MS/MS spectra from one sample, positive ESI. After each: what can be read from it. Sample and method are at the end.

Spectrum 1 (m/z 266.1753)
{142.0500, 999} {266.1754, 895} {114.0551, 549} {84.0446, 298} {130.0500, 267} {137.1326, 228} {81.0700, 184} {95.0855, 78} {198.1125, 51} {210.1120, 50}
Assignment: The ion is C15H24NO3+. Elutes at 98 s.
Assigned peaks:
  266.1754 C15H24NO3+ precursor
  210.1120 C11H16NO3+ (C4H8 lost)
  198.1125 C10H16NO3+ (C5H8 lost)
  142.0500 C6H8NO3+
  137.1326 C10H17+
  130.0500 C5H8NO3+
  114.0551 C5H8NO2+
  95.0855 C7H11+
  84.0446 C4H6NO+
  81.0700 C6H9+

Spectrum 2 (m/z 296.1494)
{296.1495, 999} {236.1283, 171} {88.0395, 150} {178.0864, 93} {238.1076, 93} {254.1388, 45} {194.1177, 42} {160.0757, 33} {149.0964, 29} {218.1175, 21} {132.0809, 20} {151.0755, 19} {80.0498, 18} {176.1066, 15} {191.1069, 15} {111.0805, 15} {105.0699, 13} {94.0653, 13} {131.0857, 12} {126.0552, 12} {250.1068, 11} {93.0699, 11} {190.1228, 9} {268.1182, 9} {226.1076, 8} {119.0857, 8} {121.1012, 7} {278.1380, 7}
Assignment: The ion is C15H22NO5+. Elutes at 99 s.
Assigned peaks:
  296.1495 C15H22NO5+ precursor
  278.1380 C15H20NO4+ (H2O lost)
  268.1182 C13H18NO5+ (C2H4 lost)
  254.1388 C13H20NO4+ (C2H2O lost)
  250.1068 C13H16NO4+ (C2H6O lost)
  238.1076 C12H16NO4+ (C3H6O lost)
  236.1283 C13H18NO3+ (C2H4O2 lost)
  226.1076 C11H16NO4+ (C4H6O lost)
  218.1175 C13H16NO2+ (C2H6O3 lost)
  194.1177 C11H16NO2+
  191.1069 C12H15O2+
  190.1228 C12H16NO+
  178.0864 C10H12NO2+
  176.1066 C11H14NO+
  160.0757 C10H10NO+
  151.0755 C9H11O2+
  149.0964 C10H13O+
  132.0809 C9H10N+
  131.0857 C10H11+
  126.0552 C6H8NO2+
  121.1012 C9H13+
  119.0857 C9H11+
  111.0805 C7H11O+
  105.0699 C8H9+
  94.0653 C6H8N+
  93.0699 C7H9+
  88.0395 C3H6NO2+
  80.0498 C5H6N+

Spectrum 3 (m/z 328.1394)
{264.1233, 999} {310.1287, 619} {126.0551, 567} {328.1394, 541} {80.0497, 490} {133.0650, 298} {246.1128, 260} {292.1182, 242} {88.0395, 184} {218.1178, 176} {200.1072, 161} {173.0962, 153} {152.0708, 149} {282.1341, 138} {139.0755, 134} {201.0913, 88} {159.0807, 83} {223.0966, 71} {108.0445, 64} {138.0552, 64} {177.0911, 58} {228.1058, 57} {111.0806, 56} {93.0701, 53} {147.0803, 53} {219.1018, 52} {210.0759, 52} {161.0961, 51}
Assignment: Likely formula C15H21NO7 ([M+H]+, ion C15H22NO7+). Class: Carboxylic acids and derivatives. Elutes at 102 s.
Assigned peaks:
  328.1394 C15H22NO7+ precursor
  310.1287 C15H20NO6+ (H2O lost)
  292.1182 C15H18NO5+ (2 H2O lost)
  282.1341 C14H20NO5+ (CH2O2 lost)
  264.1233 C14H18NO4+ (CH2O2 + H2O lost)
  246.1128 C14H16NO3+ (CH6O4 lost)
  223.0966 C12H15O4+
  219.1018 C13H15O3+
  218.1178 C13H16NO2+
  210.0759 C10H12NO4+
  201.0913 C13H13O2+
  200.1072 C13H14NO+
  177.0911 C11H13O2+
  173.0962 C12H13O+
  161.0961 C11H13O+
  159.0807 C11H11O+
  152.0708 C8H10NO2+
  147.0803 C10H11O+
  139.0755 C8H11O2+
  138.0552 C7H8NO2+
  133.0650 C9H9O+
  126.0551 C6H8NO2+
  111.0806 C7H11O+
  108.0445 C6H6NO+
  93.0701 C7H9+
  88.0395 C3H6NO2+
  80.0497 C5H6N+
Chance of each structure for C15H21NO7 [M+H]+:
  CC(=CC1OC(=O)C(C)C1O)C1CNC(C(=O)O)C1CC(=O)O 0.21
  CC(=CCC(=O)C(C)C(=O)O)C1CNC(C(=O)O)C1CC(=O)O 0.06
  CC(=CC=CC(CO)C(=O)O)C1CNC(C(=O)O)C1CC(=O)O (in silico) 0.04
  something else 0.69

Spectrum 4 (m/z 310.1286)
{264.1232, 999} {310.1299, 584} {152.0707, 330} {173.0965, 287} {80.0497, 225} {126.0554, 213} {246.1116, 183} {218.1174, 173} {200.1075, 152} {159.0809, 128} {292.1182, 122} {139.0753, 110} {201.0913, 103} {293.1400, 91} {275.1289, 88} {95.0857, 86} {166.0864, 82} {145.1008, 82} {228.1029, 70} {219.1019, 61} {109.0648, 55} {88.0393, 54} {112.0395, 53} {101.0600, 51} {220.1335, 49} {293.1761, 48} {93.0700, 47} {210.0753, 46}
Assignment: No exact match. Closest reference: 3-Pyrrolidineacetic acid, 2-carboxy-4-[(1Z,3E,5R)-5-carboxy-1-methyl-1,3-hexadien-1-yl]-, (2S,3S,4S)-, CC(=CC=CC(C)C(=O)O)C1CNC(C(=O)O)C1CC(=O)O ([M+H]+ 312.1442), shifted by -2.0157 (-H2). Formula C15H19NO6, [M+H]+. The link is tentative. Co-elutes with scan 3, which gives this ion as a fragment: possibly formed in the source. Elutes at 103 s.
Assigned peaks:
  310.1299 C15H20NO6+ precursor
  292.1182 C15H18NO5+ (H2O lost)
  264.1232 C14H18NO4+ (CH2O2 lost)
  228.1029 C14H14NO2+ (CH6O4 lost)
  220.1335 C13H18NO2+ (C2H2O4 lost)
  219.1019 C13H15O3+ (C2H5NO3 lost)
  218.1174 C13H16NO2+ (C2H4O4 lost)
  201.0913 C13H13O2+
  200.1075 C13H14NO+
  173.0965 C12H13O+
  159.0809 C11H11O+
  152.0707 C8H10NO2+
  145.1008 C11H13+
  139.0753 C8H11O2+
  126.0554 C6H8NO2+
  95.0857 C7H11+
  93.0700 C7H9+
  88.0393 C3H6NO2+
  80.0497 C5H6N+

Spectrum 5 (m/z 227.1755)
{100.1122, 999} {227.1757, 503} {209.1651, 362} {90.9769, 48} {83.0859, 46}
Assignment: The ion is C12H23N2O2+. Elutes at 104 s.
Assigned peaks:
  227.1757 C12H23N2O2+ precursor
  209.1651 C12H21N2O+ (H2O lost)
  100.1122 C6H14N+
  83.0859 C6H11+

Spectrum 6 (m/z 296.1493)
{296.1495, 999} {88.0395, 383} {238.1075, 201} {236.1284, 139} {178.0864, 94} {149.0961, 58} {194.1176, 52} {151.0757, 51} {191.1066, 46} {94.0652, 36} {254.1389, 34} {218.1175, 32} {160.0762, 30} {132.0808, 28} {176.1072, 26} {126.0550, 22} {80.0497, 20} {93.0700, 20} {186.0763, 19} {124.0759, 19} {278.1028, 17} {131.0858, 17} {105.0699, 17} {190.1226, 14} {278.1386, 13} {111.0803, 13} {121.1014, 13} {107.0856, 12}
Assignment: Likely formula C15H21NO5 ([M+H]+, ion C15H22NO5+). Elutes at 104 s.
Assigned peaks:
  296.1495 C15H22NO5+ precursor
  254.1389 C13H20NO4+ (C2H2O lost)
  238.1075 C12H16NO4+ (C3H6O lost)
  236.1284 C13H18NO3+ (C2H4O2 lost)
  218.1175 C13H16NO2+ (C2H6O3 lost)
  194.1176 C11H16NO2+
  191.1066 C12H15O2+
  186.0763 C8H12NO4+
  178.0864 C10H12NO2+
  176.1072 C11H14NO+
  160.0762 C10H10NO+
  151.0757 C9H11O2+
  149.0961 C10H13O+
  132.0808 C9H10N+
  131.0858 C10H11+
  126.0550 C6H8NO2+
  124.0759 C7H10NO+
  105.0699 C8H9+
  94.0652 C6H8N+
  93.0700 C7H9+
  88.0395 C3H6NO2+
  80.0497 C5H6N+

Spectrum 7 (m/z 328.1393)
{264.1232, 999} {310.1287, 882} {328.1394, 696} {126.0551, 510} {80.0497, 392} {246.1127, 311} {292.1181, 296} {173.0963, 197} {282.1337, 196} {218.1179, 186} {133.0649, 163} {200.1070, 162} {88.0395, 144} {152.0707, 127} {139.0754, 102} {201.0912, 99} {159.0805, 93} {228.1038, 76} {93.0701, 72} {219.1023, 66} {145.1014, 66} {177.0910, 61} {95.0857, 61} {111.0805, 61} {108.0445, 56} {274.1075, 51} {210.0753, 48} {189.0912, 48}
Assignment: Likely formula C15H21NO7 ([M+H]+, ion C15H22NO7+). Class: Carboxylic acids and derivatives. Elutes at 107 s.
Assigned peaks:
  328.1394 C15H22NO7+ precursor
  310.1287 C15H20NO6+ (H2O lost)
  292.1181 C15H18NO5+ (2 H2O lost)
  282.1337 C14H20NO5+ (CH2O2 lost)
  274.1075 C15H16NO4+ (3 H2O lost)
  264.1232 C14H18NO4+ (CH2O2 + H2O lost)
  246.1127 C14H16NO3+ (CH6O4 lost)
  219.1023 C13H15O3+
  218.1179 C13H16NO2+
  201.0912 C13H13O2+
  200.1070 C13H14NO+
  189.0912 C12H13O2+
  177.0910 C11H13O2+
  173.0963 C12H13O+
  159.0805 C11H11O+
  152.0707 C8H10NO2+
  145.1014 C11H13+
  139.0754 C8H11O2+
  133.0649 C9H9O+
  126.0551 C6H8NO2+
  111.0805 C7H11O+
  108.0445 C6H6NO+
  95.0857 C7H11+
  93.0701 C7H9+
  88.0395 C3H6NO2+
  80.0497 C5H6N+
Chance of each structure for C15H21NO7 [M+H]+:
  CC(=CC1OC(=O)C(C)C1O)C1CNC(C(=O)O)C1CC(=O)O 0.16
  CC(=CC=CC(CO)C(=O)O)C1CNC(C(=O)O)C1CC(=O)O (in silico) 0.06
  CC(=CCC(=O)C(C)C(=O)O)C1CNC(C(=O)O)C1CC(=O)O 0.05
  something else 0.73

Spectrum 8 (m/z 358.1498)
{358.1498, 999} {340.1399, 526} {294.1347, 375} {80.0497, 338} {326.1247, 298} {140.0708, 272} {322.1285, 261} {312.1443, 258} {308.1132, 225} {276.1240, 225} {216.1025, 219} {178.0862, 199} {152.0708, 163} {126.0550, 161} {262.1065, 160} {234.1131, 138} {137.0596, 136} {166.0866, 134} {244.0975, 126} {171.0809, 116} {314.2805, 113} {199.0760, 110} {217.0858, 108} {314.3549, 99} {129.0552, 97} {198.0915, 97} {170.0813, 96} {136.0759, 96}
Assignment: The ion is C16H24NO8+. Elutes at 108 s.
Assigned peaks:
  358.1498 C16H24NO8+ precursor
  340.1399 C16H22NO7+ (H2O lost)
  326.1247 C15H20NO7+ (CH4O lost)
  322.1285 C16H20NO6+ (2 H2O lost)
  312.1443 C15H22NO6+ (CH2O2 lost)
  308.1132 C15H18NO6+ (CH6O2 lost)
  294.1347 C15H20NO5+ (CH2O2 + H2O lost)
  276.1240 C15H18NO4+ (CH6O4 lost)
  244.0975 C14H14NO3+
  234.1131 C13H16NO3+
  217.0858 C13H13O3+
  216.1025 C13H14NO2+
  199.0760 C13H11O2+
  198.0915 C13H12NO+
  178.0862 C10H12NO2+
  171.0809 C12H11O+
  170.0813 C8H12NO3+
  166.0866 C9H12NO2+
  152.0708 C8H10NO2+
  140.0708 C7H10NO2+
  137.0596 C8H9O2+
  136.0759 C8H10NO+
  129.0552 C6H9O3+
  126.0550 C6H8NO2+
  80.0497 C5H6N+

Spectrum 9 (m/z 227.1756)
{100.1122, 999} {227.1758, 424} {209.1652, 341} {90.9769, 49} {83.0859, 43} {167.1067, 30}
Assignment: The ion is C12H23N2O2+. Elutes at 109 s.
Assigned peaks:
  227.1758 C12H23N2O2+ precursor
  209.1652 C12H21N2O+ (H2O lost)
  100.1122 C6H14N+
  83.0859 C6H11+

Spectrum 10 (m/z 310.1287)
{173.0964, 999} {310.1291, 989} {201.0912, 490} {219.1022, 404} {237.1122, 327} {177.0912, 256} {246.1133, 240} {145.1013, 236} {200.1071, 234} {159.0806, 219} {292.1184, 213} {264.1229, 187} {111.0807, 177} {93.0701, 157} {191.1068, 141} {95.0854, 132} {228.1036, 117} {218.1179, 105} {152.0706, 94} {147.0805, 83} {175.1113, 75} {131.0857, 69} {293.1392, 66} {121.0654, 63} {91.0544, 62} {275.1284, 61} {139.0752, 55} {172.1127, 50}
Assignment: The ion is C15H20NO6+. Elutes at 111 s.
Assigned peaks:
  310.1291 C15H20NO6+ precursor
  292.1184 C15H18NO5+ (H2O lost)
  264.1229 C14H18NO4+ (CH2O2 lost)
  246.1133 C14H16NO3+ (CH2O2 + H2O lost)
  237.1122 C13H17O4+ (C2H3NO2 lost)
  219.1022 C13H15O3+ (C2H5NO3 lost)
  218.1179 C13H16NO2+ (C2H4O4 lost)
  201.0912 C13H13O2+
  200.1071 C13H14NO+
  191.1068 C12H15O2+
  177.0912 C11H13O2+
  175.1113 C12H15O+
  173.0964 C12H13O+
  172.1127 C12H14N+
  159.0806 C11H11O+
  152.0706 C8H10NO2+
  147.0805 C10H11O+
  145.1013 C11H13+
  139.0752 C8H11O2+
  131.0857 C10H11+
  121.0654 C8H9O+
  111.0807 C7H11O+
  95.0854 C7H11+
  93.0701 C7H9+
  91.0544 C7H7+

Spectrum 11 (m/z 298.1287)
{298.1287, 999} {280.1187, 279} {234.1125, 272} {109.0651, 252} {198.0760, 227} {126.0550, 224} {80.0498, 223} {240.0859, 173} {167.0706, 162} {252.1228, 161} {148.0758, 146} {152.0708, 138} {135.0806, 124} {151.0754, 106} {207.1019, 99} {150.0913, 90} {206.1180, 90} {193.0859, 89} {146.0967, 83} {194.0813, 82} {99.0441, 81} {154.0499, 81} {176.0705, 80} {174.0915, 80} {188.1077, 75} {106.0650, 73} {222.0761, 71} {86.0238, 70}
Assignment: The ion is C14H20NO6+. Elutes at 113 s.
Assigned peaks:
  298.1287 C14H20NO6+ precursor
  280.1187 C14H18NO5+ (H2O lost)
  252.1228 C13H18NO4+ (CH2O2 lost)
  234.1125 C13H16NO3+ (CH2O2 + H2O lost)
  222.0761 C11H12NO4+ (C3H8O2 lost)
  207.1019 C12H15O3+ (C2H5NO3 lost)
  206.1180 C12H16NO2+ (C2H4O4 lost)
  198.0760 C9H12NO4+
  194.0813 C10H12NO3+
  193.0859 C11H13O3+
  188.1077 C12H14NO+
  176.0705 C10H10NO2+
  174.0915 C11H12NO+
  167.0706 C9H11O3+
  154.0499 C7H8NO3+
  152.0708 C8H10NO2+
  151.0754 C9H11O2+
  150.0913 C9H12NO+
  148.0758 C9H10NO+
  146.0967 C10H12N+
  135.0806 C9H11O+
  126.0550 C6H8NO2+
  109.0651 C7H9O+
  106.0650 C7H8N+
  99.0441 C5H7O2+
  86.0238 C3H4NO2+
  80.0498 C5H6N+

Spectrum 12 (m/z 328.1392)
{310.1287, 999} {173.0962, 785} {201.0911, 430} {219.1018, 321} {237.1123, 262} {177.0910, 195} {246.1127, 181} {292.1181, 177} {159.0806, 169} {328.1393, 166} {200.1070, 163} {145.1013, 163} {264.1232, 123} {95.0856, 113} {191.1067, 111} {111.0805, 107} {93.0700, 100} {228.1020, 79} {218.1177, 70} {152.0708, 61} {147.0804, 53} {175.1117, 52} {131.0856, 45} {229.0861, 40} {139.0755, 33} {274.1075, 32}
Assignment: Likely formula C15H21NO7 ([M+H]+, ion C15H22NO7+). Class: Carboxylic acids and derivatives. Elutes at 113 s.
Assigned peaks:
  328.1393 C15H22NO7+ precursor
  310.1287 C15H20NO6+ (H2O lost)
  292.1181 C15H18NO5+ (2 H2O lost)
  264.1232 C14H18NO4+ (CH2O2 + H2O lost)
  246.1127 C14H16NO3+ (CH6O4 lost)
  237.1123 C13H17O4+ (C2H5NO3 lost)
  228.1020 C14H14NO2+
  219.1018 C13H15O3+
  218.1177 C13H16NO2+
  201.0911 C13H13O2+
  200.1070 C13H14NO+
  191.1067 C12H15O2+
  177.0910 C11H13O2+
  175.1117 C12H15O+
  173.0962 C12H13O+
  159.0806 C11H11O+
  152.0708 C8H10NO2+
  147.0804 C10H11O+
  145.1013 C11H13+
  131.0856 C10H11+
  111.0805 C7H11O+
  95.0856 C7H11+
  93.0700 C7H9+

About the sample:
Acquired on: Q Exactive
Study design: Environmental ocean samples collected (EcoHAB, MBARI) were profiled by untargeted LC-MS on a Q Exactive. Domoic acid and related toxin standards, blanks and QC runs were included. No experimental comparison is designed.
Sample metadata: material: dainic acid A; method: Q Exactive; run type: standard
Dataset: 220420 EcoHABMBARI0421 EnvMetabOrbi
